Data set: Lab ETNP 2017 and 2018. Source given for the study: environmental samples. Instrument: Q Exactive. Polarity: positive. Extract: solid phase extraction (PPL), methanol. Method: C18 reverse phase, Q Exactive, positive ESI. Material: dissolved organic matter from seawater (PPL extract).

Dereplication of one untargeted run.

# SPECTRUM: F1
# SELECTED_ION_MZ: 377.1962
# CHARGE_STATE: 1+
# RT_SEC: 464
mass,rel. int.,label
257.1537,369,C17H21O2+
271.1328,372,C17H19O3+
285.1480,358,C18H21O3+ (C3H8O3 lost)
299.1636,544,C19H23O3+ (C2H6O3 lost)
313.1794,503,C20H25O3+ (CH2O2 + H2O lost)
331.1902,393,C20H27O4+ (CH2O2 lost)
345.1356,403,
345.1710,366,C20H25O5+ (CH4O lost)
359.1854,584,C21H27O5+ (H2O lost)
377.1965,999,C21H29O6+ precursor
$$$$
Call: The ion is C21H29O6+. Possibly formed in the source. Estimated probability 0.99.

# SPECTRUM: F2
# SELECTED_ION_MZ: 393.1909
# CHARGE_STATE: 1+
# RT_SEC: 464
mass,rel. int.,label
255.1379,469,C17H19O2+
269.1540,395,C18H21O2+
297.1483,496,C19H21O3+ (C2H8O4 lost)
315.1582,708,C19H23O4+ (C2H6O3 lost)
329.1745,415,C20H25O4+ (CH2O2 + H2O lost)
333.1694,424,C19H25O5+ (C2H4O2 lost)
343.1535,453,C20H23O5+ (CH6O2 lost)
361.1649,413,C20H25O6+ (CH4O lost)
375.1811,581,C21H27O6+ (H2O lost)
393.1913,999,C21H29O7+ precursor
$$$$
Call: The ion is C21H29O7+. Estimated probability 1.00.

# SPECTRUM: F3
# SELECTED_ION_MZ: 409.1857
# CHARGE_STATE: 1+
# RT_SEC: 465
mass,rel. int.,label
225.1280,503,C16H17O+
271.1330,590,C17H19O3+
285.1488,449,C18H21O3+
299.1276,458,C18H19O4+
313.1421,585,
331.1538,617,C19H23O5+ (C2H6O3 lost)
359.1472,446,
377.1570,453,
391.1695,560,
409.1880,999,C21H29O8+ precursor
$$$$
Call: Likely formula C21H28O8 ([M+H]+, ion C21H29O8+). Estimated probability 0.93.

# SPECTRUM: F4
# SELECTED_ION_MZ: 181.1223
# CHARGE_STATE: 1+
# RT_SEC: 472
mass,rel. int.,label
81.0700,18,C6H9+
93.0699,32,C7H9+ (C4H8O2 lost)
95.0855,52,C7H11+ (C4H6O2 lost)
107.0855,96,C8H11+ (C3H6O2 lost)
121.1012,61,C9H13+ (C2H4O2 lost)
135.1168,208,C10H15+ (CH2O2 lost)
139.0753,36,C8H11O2+ (C3H6 lost)
145.1011,48,C11H13+ (2 H2O lost)
163.1117,173,C11H15O+ (H2O lost)
181.1223,999,C11H17O2+ precursor
$$$$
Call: C11H16O2, seen as [M+H]+. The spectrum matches Dihydroactinidiolide, C1(C)(C)CCCC2(C)OC(=O)C=C12 (MSI level 2).

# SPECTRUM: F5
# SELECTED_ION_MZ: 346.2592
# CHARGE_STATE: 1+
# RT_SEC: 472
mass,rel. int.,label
98.0964,452,C6H12N+
116.1070,597,C6H14NO+
134.1175,680,C6H16NO2+
135.1167,44,C10H15+
271.1904,50,C15H27O4+ (C3H9NO lost)
272.1578,48,
296.2217,74,C17H30NO3+ (CH6O2 lost)
328.2480,999,C18H34NO4+ (H2O lost)
328.2786,40,
346.2601,135,C18H36NO5+ precursor
$$$$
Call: Likely formula C18H35NO5 ([M+H]+, ion C18H36NO5+). Likely class: Fatty Acyls. Estimated probability 0.99.
Structure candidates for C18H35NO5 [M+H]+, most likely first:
- CC(O)CN(CC(C)O)C(=O)CCCCCCCCCCC(=O)O (in silico): 0.12
- none of these: 0.88

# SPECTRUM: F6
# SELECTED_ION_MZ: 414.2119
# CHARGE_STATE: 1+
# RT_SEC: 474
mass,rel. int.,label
287.1275,463,C17H19O4+
301.1429,534,C18H21O4+
305.1375,476,C17H21O5+
319.1534,719,C18H23O5+ (C2H9NO3 lost)
333.1693,474,C19H25O5+ (CH7NO3 lost)
337.1642,502,C18H25O6+ (C2H7NO2 lost)
347.1487,592,C19H23O6+ (CH9NO2 lost)
365.1598,999,C19H25O7+ (CH7NO lost)
379.1743,992,C20H27O7+ (H2O + NH3 lost)
397.1877,481,
$$$$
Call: Likely formula C20H28O8 ([M+NH4]+, ion C20H32NO8+). Estimated probability 0.95.

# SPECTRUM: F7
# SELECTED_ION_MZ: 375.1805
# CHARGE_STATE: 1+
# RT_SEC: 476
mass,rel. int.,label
255.1382,179,C17H19O2+
269.1530,244,C18H21O2+
297.1487,306,C19H21O3+ (C2H6O3 lost)
311.1640,185,C20H23O3+ (CH2O2 + H2O lost)
315.1583,225,C19H23O4+ (C2H4O2 lost)
325.1427,191,C20H21O4+ (CH6O2 lost)
329.1745,248,C20H25O4+ (CH2O2 lost)
343.1543,298,C20H23O5+ (CH4O lost)
357.1696,399,C21H25O5+ (H2O lost)
375.1796,999,C21H27O6+ precursor
$$$$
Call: The ion is C21H27O6+. Estimated probability 1.00.

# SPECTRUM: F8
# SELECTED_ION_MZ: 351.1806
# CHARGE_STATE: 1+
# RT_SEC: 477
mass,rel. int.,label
213.1276,573,C15H17O+
231.1382,682,C15H19O2+
245.1536,699,C16H21O2+
255.1383,854,C17H19O2+ (C2H8O4 lost)
273.1486,851,C17H21O3+ (C2H6O3 lost)
287.1636,881,C18H23O3+ (CH2O2 + H2O lost)
291.1587,561,C17H23O4+ (C2H4O2 lost)
319.1537,547,C18H23O5+ (CH4O lost)
333.1691,999,C19H25O5+ (H2O lost)
351.1799,859,C19H27O6+ precursor
$$$$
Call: The ion is C19H27O6+. Estimated probability 1.00.

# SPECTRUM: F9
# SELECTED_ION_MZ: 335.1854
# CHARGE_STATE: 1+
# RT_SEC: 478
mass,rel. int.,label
153.0544,399,C8H9O3+
215.1080,374,
229.1224,402,C15H17O2+
243.1381,399,C16H19O2+ (C3H8O3 lost)
257.1536,490,C17H21O2+ (C2H6O3 lost)
261.1489,479,C16H21O3+ (C3H6O2 lost)
271.1688,501,C18H23O2+ (CH2O2 + H2O lost)
289.1798,561,C18H25O3+ (CH2O2 lost)
317.1743,734,C19H25O4+ (H2O lost)
335.1852,999,C19H27O5+ precursor
$$$$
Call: The ion is C19H27O5+. Estimated probability 1.00.

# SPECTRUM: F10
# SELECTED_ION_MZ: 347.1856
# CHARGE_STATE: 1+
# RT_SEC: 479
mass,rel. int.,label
227.1074,209,C15H15O2+
241.1586,228,C17H21O+
269.1533,229,C18H21O2+ (C2H6O3 lost)
283.1690,338,C19H23O2+ (CH2O2 + H2O lost)
287.1638,231,C18H23O3+ (C2H4O2 lost)
291.1232,333,C16H19O5+ (C4H8 lost)
301.1798,378,C19H25O3+ (CH2O2 lost)
315.1587,209,C19H23O4+ (CH4O lost)
329.1746,477,C20H25O4+ (H2O lost)
347.1852,999,C20H27O5+ precursor
$$$$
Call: The ion is C20H27O5+. Estimated probability 0.99.

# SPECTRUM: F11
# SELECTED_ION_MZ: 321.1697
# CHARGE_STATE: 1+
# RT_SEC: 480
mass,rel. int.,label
149.0234,783,C8H5O3+
215.1428,260,C15H19O+
235.0957,275,C13H15O4+ (C5H10O lost)
243.1380,332,C16H19O2+ (C2H6O3 lost)
257.1543,375,C17H21O2+ (CH2O2 + H2O lost)
258.1559,220,
261.1480,315,C16H21O3+ (C2H4O2 lost)
275.1647,382,C17H23O3+ (CH2O2 lost)
303.1596,554,C18H23O4+ (H2O lost)
321.1682,999,C18H25O5+ precursor
$$$$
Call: The ion is C18H25O5+. Estimated probability 1.00.

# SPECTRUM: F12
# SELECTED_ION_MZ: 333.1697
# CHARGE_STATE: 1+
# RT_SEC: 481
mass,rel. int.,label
171.1168,218,C13H15+
185.1324,207,C14H17+
227.1436,180,C16H19O+
245.1534,323,C16H21O2+ (C3H4O3 lost)
255.1383,230,C17H19O2+ (C2H6O3 lost)
269.1535,299,C18H21O2+ (CH2O2 + H2O lost)
273.1486,212,C17H21O3+ (C2H4O2 lost)
287.1642,828,C18H23O3+ (CH2O2 lost)
315.1585,339,C19H23O4+ (H2O lost)
333.1693,999,C19H25O5+ precursor
$$$$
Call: The ion is C19H25O5+. Estimated probability 1.00.

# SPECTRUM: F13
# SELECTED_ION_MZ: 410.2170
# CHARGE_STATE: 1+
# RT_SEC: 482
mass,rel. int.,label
297.1482,416,C19H21O3+
315.1581,483,C19H23O4+ (C2H9NO3 lost)
329.1741,520,C20H25O4+ (CH7NO3 lost)
333.1693,483,C19H25O5+ (C2H7NO2 lost)
343.1540,420,C20H23O5+ (CH9NO2 lost)
347.1849,601,C20H27O5+ (CH5NO2 lost)
357.1696,459,C21H25O5+ (2 H2O + NH3 lost)
361.1648,523,C20H25O6+ (CH7NO lost)
375.1804,999,C21H27O6+ (H2O + NH3 lost)
393.1929,902,
$$$$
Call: Likely formula C21H28O7 ([M+NH4]+, ion C21H32NO7+). Estimated probability 0.95.

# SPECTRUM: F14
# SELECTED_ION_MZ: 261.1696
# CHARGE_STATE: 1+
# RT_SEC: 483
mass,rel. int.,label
91.0542,128,C7H7+
109.1013,90,C8H13+
133.1012,957,C10H13+
143.0857,79,C11H11+
151.1118,447,C10H15O+
161.0961,406,C11H13O+
179.1067,999,C11H15O2+ (C2H10O3 lost)
183.1381,102,C11H19O2+ (C2H6O3 lost)
197.1172,104,C11H17O3+ (C2H8O2 lost)
211.1328,298,C12H19O3+ (CH6O2 lost)
$$$$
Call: Likely formula C13H24O5 ([M+H]+, ion C13H25O5+). Estimated probability 1.00.

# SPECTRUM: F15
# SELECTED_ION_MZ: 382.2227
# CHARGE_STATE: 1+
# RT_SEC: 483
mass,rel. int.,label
147.1167,99,C11H15+
195.1378,93,C12H19O2+
217.1224,79,C14H17O2+
273.1847,218,C18H25O2+
283.1684,76,C19H23O2+ (CH9NO4 lost)
291.1949,196,C18H27O3+ (C2H5NO3 lost)
301.1793,257,C19H25O3+ (CH7NO3 lost)
319.1899,199,C19H27O4+ (CH5NO2 lost)
347.1854,999,C20H27O5+ (H2O + NH3 lost)
365.1964,551,C20H29O6+ (NH3 lost)
$$$$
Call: Likely formula C20H28O6 ([M+NH4]+, ion C20H32NO6+). Estimated probability 1.00.

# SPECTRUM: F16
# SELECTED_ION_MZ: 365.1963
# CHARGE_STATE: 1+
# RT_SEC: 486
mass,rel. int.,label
133.1014,519,C10H13+
171.1170,575,C13H15+
287.1277,507,C17H19O4+ (C3H10O2 lost)
287.1647,649,C18H23O3+ (C2H6O3 lost)
301.1787,650,
315.1586,544,C19H23O4+ (CH6O2 lost)
319.1909,535,C19H27O4+ (CH2O2 lost)
347.1481,801,
347.1853,999,C20H27O5+ (H2O lost)
365.1961,690,C20H29O6+ precursor
$$$$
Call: Likely formula C20H28O6 ([M+H]+, ion C20H29O6+). Estimated probability 0.93.

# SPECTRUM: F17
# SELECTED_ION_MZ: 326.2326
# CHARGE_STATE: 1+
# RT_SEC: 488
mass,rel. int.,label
93.0699,82,C7H9+
97.0647,67,C6H9O+
107.0856,73,C8H11+
111.0442,75,C6H7O2+
149.1326,647,C11H17+
167.1431,242,C11H19O+
184.1696,348,C11H22NO+
266.2112,408,C16H28NO2+ (C2H4O2 lost)
294.2059,999,C17H28NO3+ (CH4O lost)
326.2310,280,C18H32NO4+ precursor
$$$$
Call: The ion is C18H32NO4+. Estimated probability 1.00.

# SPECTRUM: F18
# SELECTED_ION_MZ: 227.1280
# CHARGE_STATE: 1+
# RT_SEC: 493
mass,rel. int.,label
100.1121,263,
107.0856,66,C8H11+
111.0440,67,C6H7O2+
121.1012,191,C9H13+
139.1117,213,C9H15O+ (C3H4O3 lost)
149.0962,176,C10H13O+ (C2H6O3 lost)
167.1067,999,C10H15O2+ (C2H4O2 lost)
195.1017,110,C11H15O3+ (CH4O lost)
209.1651,71,
213.1123,120,C11H17O4+ (CH2 lost)
$$$$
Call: Likely formula C12H18O4 ([M+H]+, ion C12H19O4+). Estimated probability 0.98.

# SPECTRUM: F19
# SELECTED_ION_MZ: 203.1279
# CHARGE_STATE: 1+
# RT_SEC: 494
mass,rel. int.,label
83.0856,999,C6H11+
93.0699,56,C7H9+
111.0804,816,C7H11O+ (C3H8O3 lost)
121.0648,47,C8H9O+ (C2H10O3 lost)
129.0910,66,C7H13O2+ (C3H6O2 lost)
139.0753,436,C8H11O2+ (C2H8O2 lost)
143.1067,171,C8H15O2+ (C2H4O2 lost)
157.0860,403,C8H13O3+ (C2H6O lost)
171.1015,53,C9H15O3+ (CH4O lost)
189.1121,776,C9H17O4+ (CH2 lost)
$$$$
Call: Likely formula C10H18O4 ([M+H]+, ion C10H19O4+). Likely class: Fatty Acyls. Estimated probability 0.99.
Structure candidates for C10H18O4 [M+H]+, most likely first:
- 8-ethoxy-8-oxooctanoic acid, CCOC(=O)CCCCCCC(=O)O: 0.18
- Dimethyl suberate, COC(=O)CCCCCCC(=O)OC: 0.13
- Sebacic acid, O=C(O)CCCCCCCCC(=O)O: 0.09
- COC(=O)CCCCCCCC(=O)O: 0.08
- none of these: 0.52

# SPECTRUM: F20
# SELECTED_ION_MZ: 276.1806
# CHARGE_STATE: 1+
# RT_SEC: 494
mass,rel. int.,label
107.0857,53,C8H11+
121.1011,95,C9H13+
139.1118,76,C9H15O+
149.0962,170,C10H13O+
167.1068,999,C10H15O2+
177.0911,93,C11H13O2+ (C2H13NO3 lost)
181.1222,61,C11H17O2+ (C2H9NO3 lost)
195.1016,444,C11H15O3+ (C2H11NO2 lost)
213.1122,510,C11H17O4+ (C2H9NO lost)
227.1280,475,C12H19O4+ (CH7NO lost)
$$$$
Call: The ion is C13H26NO5+. Estimated probability 1.00.

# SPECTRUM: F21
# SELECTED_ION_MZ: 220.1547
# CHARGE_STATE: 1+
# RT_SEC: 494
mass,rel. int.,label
83.0857,295,C6H11+
111.0805,279,C7H11O+
129.0910,21,
139.0754,206,C8H11O2+ (C2H11NO2 lost)
143.1067,80,C8H15O2+ (C2H7NO2 lost)
157.0860,206,C8H13O3+ (C2H9NO lost)
171.1016,58,C9H15O3+ (CH7NO lost)
189.1122,999,C9H17O4+ (CH5N lost)
203.1277,68,C10H19O4+ (NH3 lost)
$$$$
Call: Likely formula C10H18O4 ([M+NH4]+, ion C10H22NO4+). Estimated probability 0.99.
Structure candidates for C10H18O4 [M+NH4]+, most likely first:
- Dimethyl suberate, COC(=O)CCCCCCC(=O)OC: 0.43
- COC(=O)CCCCCCCC(=O)O: 0.04
- Sebacic acid, O=C(O)CCCCCCCCC(=O)O: 0.03
- none of these: 0.50

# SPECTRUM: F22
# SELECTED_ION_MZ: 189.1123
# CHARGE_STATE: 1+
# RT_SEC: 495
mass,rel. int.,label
83.0857,999,C6H11+
93.0699,45,C7H9+ (C2H8O4 lost)
111.0805,644,C7H11O+ (C2H6O3 lost)
121.0648,56,C8H9O+ (CH8O3 lost)
129.0910,50,C7H13O2+ (C2H4O2 lost)
139.0753,270,C8H11O2+ (CH6O2 lost)
143.1065,132,C8H15O2+ (CH2O2 lost)
157.0860,337,C8H13O3+ (CH4O lost)
161.0962,95,
189.1121,422,C9H17O4+ precursor
$$$$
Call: The ion is C9H17O4+. Estimated probability 1.00. Co-elutes with F19, which gives this ion as a fragment: possibly formed in the source.

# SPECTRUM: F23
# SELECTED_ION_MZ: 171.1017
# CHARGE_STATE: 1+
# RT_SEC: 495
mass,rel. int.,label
83.0857,999,C6H11+ (C3H4O3 lost)
88.9527,90,
89.0710,257,
93.0700,100,C7H9+ (C2H6O3 lost)
111.0805,227,C7H11O+ (C2H4O2 lost)
121.0647,48,C8H9O+ (CH6O2 lost)
139.0752,38,
156.0934,41,
157.0861,30,
171.1002,35,C9H15O3+ precursor
$$$$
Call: The ion is C9H15O3+. Estimated probability 1.00.

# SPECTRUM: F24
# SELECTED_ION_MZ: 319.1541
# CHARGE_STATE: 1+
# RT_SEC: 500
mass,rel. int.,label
171.1170,300,C13H15+
199.1118,398,C14H15O+
213.1274,404,C15H17O+
227.1064,275,C15H15O2+ (C3H8O3 lost)
241.1226,297,C16H17O2+ (C2H6O3 lost)
259.1330,358,C16H19O3+ (C2H4O2 lost)
287.1277,999,C17H19O4+ (CH4O lost)
301.1795,281,
305.1381,523,C17H21O5+ (CH2 lost)
319.1537,573,C18H23O5+ precursor
$$$$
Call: The ion is C18H23O5+. Estimated probability 1.00.

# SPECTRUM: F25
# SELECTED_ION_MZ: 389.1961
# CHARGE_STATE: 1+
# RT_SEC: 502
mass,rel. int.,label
265.1581,179,C19H21O+
269.1527,183,C18H21O2+
283.1690,252,C19H23O2+
311.1638,272,C20H23O3+ (C2H6O3 lost)
325.1785,185,
329.1741,176,C20H25O4+ (C2H4O2 lost)
343.1901,176,C21H27O4+ (CH2O2 lost)
357.1689,168,C21H25O5+ (CH4O lost)
371.1863,386,C22H27O5+ (H2O lost)
389.1952,999,C22H29O6+ precursor
$$$$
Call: The ion is C22H29O6+. Estimated probability 1.00.

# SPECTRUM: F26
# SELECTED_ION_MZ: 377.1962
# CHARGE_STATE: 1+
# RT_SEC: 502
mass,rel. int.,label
253.1586,358,C18H21O+
271.1703,310,C18H23O2+
285.1483,334,C18H21O3+ (C3H8O3 lost)
299.1634,446,C19H23O3+ (C2H6O3 lost)
317.1750,299,C19H25O4+ (C2H4O2 lost)
327.1592,378,C20H23O4+ (CH6O2 lost)
331.1882,318,
345.1696,336,C20H25O5+ (CH4O lost)
359.1852,574,C21H27O5+ (H2O lost)
377.1962,999,C21H29O6+ precursor
$$$$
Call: The ion is C21H29O6+. Estimated probability 1.00.

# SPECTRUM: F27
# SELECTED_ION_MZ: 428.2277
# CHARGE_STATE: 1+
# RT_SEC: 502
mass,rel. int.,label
227.1076,390,C15H15O2+
255.1376,577,
283.1318,798,
301.1429,426,C18H21O4+
315.1585,877,C19H23O4+
329.1382,340,C19H21O5+ (C2H13NO3 lost)
333.1688,470,C19H25O5+ (C2H9NO3 lost)
361.1651,636,C20H25O6+ (CH9NO2 lost)
379.1754,764,C20H27O7+ (CH7NO lost)
393.1912,999,C21H29O7+ (H2O + NH3 lost)
$$$$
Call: Likely formula C21H30O8 ([M+NH4]+, ion C21H34NO8+). Estimated probability 0.97.

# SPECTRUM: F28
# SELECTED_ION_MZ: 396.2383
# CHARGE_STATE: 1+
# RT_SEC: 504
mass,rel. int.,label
283.1692,478,C19H23O2+
301.1429,347,C18H21O4+ (C3H13NO2 lost)
301.1794,380,C19H25O3+ (C2H9NO3 lost)
315.1957,349,C20H27O3+ (CH7NO3 lost)
333.1692,431,C19H25O5+ (C2H9NO lost)
343.1906,605,C21H27O4+ (2 H2O + NH3 lost)
347.1490,375,
361.1633,468,
361.2013,999,C21H29O5+ (H2O + NH3 lost)
379.1754,748,
$$$$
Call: Likely formula C21H30O6 ([M+NH4]+, ion C21H34NO6+). Estimated probability 0.94.

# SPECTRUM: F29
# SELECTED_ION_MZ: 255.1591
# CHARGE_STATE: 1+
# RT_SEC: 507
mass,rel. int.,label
95.0855,41,C7H11+
109.1012,150,C8H13+
125.0961,43,C8H13O+
137.0961,58,C9H13O+
139.0753,115,C8H11O2+
149.1326,108,C11H17+
151.1482,104,C11H19+
167.1431,79,C11H19O+ (C3H4O3 lost)
195.1379,999,C12H19O2+ (C2H4O2 lost)
255.1592,101,C14H23O4+ precursor
$$$$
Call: The ion is C14H23O4+. Estimated probability 0.99.

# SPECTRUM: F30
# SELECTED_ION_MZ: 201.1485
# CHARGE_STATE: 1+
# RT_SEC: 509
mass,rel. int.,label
81.0700,416,C6H9+
83.0856,197,C6H11+
93.0698,151,C7H9+
109.1012,83,C8H13+ (C3H8O3 lost)
111.0806,61,C7H11O+ (C4H10O2 lost)
123.1168,999,C9H15+ (C2H6O3 lost)
133.1011,379,C10H13+ (CH8O3 lost)
151.1116,106,C10H15O+ (CH6O2 lost)
169.1221,73,C10H17O2+ (CH4O lost)
187.1328,434,C10H19O3+ (CH2 lost)
$$$$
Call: The ion is C11H21O3+. Likely class: Fatty Acyls. Estimated probability 1.00.

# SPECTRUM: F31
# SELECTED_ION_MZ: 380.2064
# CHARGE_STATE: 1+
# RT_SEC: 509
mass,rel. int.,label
241.1593,595,C17H21O+
243.1373,304,C16H19O2+
285.1480,546,C18H21O3+ (C2H9NO3 lost)
299.1635,351,C19H23O3+ (CH7NO3 lost)
303.1583,432,C18H23O4+ (C2H7NO2 lost)
313.1436,381,C19H21O4+ (CH9NO2 lost)
317.1743,574,C19H25O4+ (CH5NO2 lost)
331.1516,462,
345.1697,999,C20H25O5+ (H2O + NH3 lost)
363.1803,963,C20H27O6+ (NH3 lost)
$$$$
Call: Likely formula C20H26O6 ([M+NH4]+, ion C20H30NO6+). Estimated probability 0.95.

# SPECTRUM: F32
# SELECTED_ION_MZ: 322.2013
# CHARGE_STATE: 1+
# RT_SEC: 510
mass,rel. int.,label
83.0492,45,C5H7O+
119.0855,69,C9H11+
173.0959,37,
187.1116,72,C13H15O+
227.1430,63,C16H19O+ (C2H9NO3 lost)
241.1586,54,C17H21O+ (CH7NO3 lost)
269.1533,55,C18H21O2+ (2 H2O + NH3 lost)
287.1638,999,C18H23O3+ (H2O + NH3 lost)
305.1740,235,C18H25O4+ (NH3 lost)
322.2017,137,C18H28NO4+ precursor
$$$$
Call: Likely formula C18H24O4 ([M+NH4]+, ion C18H28NO4+). Estimated probability 0.99.
Structure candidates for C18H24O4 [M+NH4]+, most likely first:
- CC1=CC(=O)C(C)(CCC(=O)O)C2C3CC4CC12CC4(C)O3: 0.14
- CC(C=CC1(O)C(C)=C(C2CC2)C(=O)CC1(C)C)=CC(=O)O: 0.13
- C=CCC1=C(C)C(O)(C=CC(C)=CC(=O)O)C(C)(C)CC1=O: 0.06
- CC12CCC34CC3(CC(=O)O)C(=O)CCC4C1(C)CCC2=O: 0.06
- none of these: 0.61

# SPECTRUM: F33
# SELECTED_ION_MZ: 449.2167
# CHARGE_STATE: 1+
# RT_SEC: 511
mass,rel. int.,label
95.0855,783,C7H11+
107.0855,840,C8H11+
121.1014,453,C9H13+
157.1013,476,C12H13+
161.0964,459,C11H13O+
225.1288,451,
269.1538,730,C18H21O2+
353.1749,714,C22H25O4+ (C2H8O4 lost)
371.1863,999,C22H27O5+ (C2H6O3 lost)
417.1916,882,C23H29O7+ (CH4O lost)
$$$$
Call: Likely formula C24H32O8 ([M+H]+, ion C24H33O8+). Estimated probability 0.83.

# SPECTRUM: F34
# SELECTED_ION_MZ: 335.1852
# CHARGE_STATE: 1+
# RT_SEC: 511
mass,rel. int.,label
145.1008,412,C11H13+
171.1171,398,C13H15+
229.1580,401,C16H21O+
257.1538,653,C17H21O2+ (C2H6O3 lost)
271.1687,546,C18H23O2+ (CH2O2 + H2O lost)
275.1641,428,C17H23O3+ (C2H4O2 lost)
289.1796,621,C18H25O3+ (CH2O2 lost)
299.1638,587,C19H23O3+ (2 H2O lost)
317.1743,796,C19H25O4+ (H2O lost)
335.1851,999,C19H27O5+ precursor
$$$$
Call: The ion is C19H27O5+. Estimated probability 1.00.

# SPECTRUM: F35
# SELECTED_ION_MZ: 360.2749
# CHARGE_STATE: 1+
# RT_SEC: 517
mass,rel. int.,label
81.0700,34,
98.0964,507,C6H12N+
116.1070,641,C6H14NO+
134.1175,823,C6H16NO2+
149.1327,35,
310.2381,53,C18H32NO3+ (CH6O2 lost)
324.2886,32,
342.2642,999,C19H36NO4+ (H2O lost)
342.3010,184,
360.2745,120,C19H38NO5+ precursor
$$$$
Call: Best ion formula, uncertain: C19H38NO5+. Estimated probability 0.82.

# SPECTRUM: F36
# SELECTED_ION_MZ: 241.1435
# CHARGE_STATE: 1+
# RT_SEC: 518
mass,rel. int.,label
81.0700,67,C6H9+
93.0699,105,C7H9+
95.0855,167,C7H11+
107.0854,101,C8H11+
121.1010,96,C9H13+
135.1167,337,C10H15+
145.1011,181,C11H13+ (C2H8O4 lost)
163.1117,620,C11H15O+ (C2H6O3 lost)
181.1222,110,C11H17O2+ (C2H4O2 lost)
227.1278,999,C12H19O4+ (CH2 lost)
$$$$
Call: Likely formula C13H20O4 ([M+H]+, ion C13H21O4+). Estimated probability 0.99.

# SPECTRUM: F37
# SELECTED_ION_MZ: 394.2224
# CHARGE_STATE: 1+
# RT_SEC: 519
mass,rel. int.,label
127.0754,277,C7H11O2+
233.1177,136,C14H17O3+
299.1635,105,C19H23O3+ (C2H9NO3 lost)
313.1794,99,C20H25O3+ (CH7NO3 lost)
315.1944,110,C20H27O3+ (CH5NO3 lost)
327.1588,97,C20H23O4+ (CH9NO2 lost)
331.1907,172,C20H27O4+ (CH5NO2 lost)
345.1696,126,C20H25O5+ (CH7NO lost)
359.1855,999,C21H27O5+ (H2O + NH3 lost)
377.1971,539,C21H29O6+ (NH3 lost)
$$$$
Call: Likely formula C21H28O6 ([M+NH4]+, ion C21H32NO6+). Estimated probability 0.99.

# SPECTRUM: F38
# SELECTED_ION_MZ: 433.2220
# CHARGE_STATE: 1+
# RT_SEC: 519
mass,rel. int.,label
109.0649,475,C7H9O+
121.1012,395,C9H13+
171.1173,254,C13H15+
183.1167,236,C14H15+
195.1174,246,C15H15+
269.1535,246,C18H21O2+
295.1677,384,
341.1740,415,C21H25O4+ (C3H8O3 lost)
355.1917,377,C22H27O4+ (C2H6O3 lost)
433.2278,999,
$$$$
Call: The ion is C24H33O7+. Estimated probability 0.93.
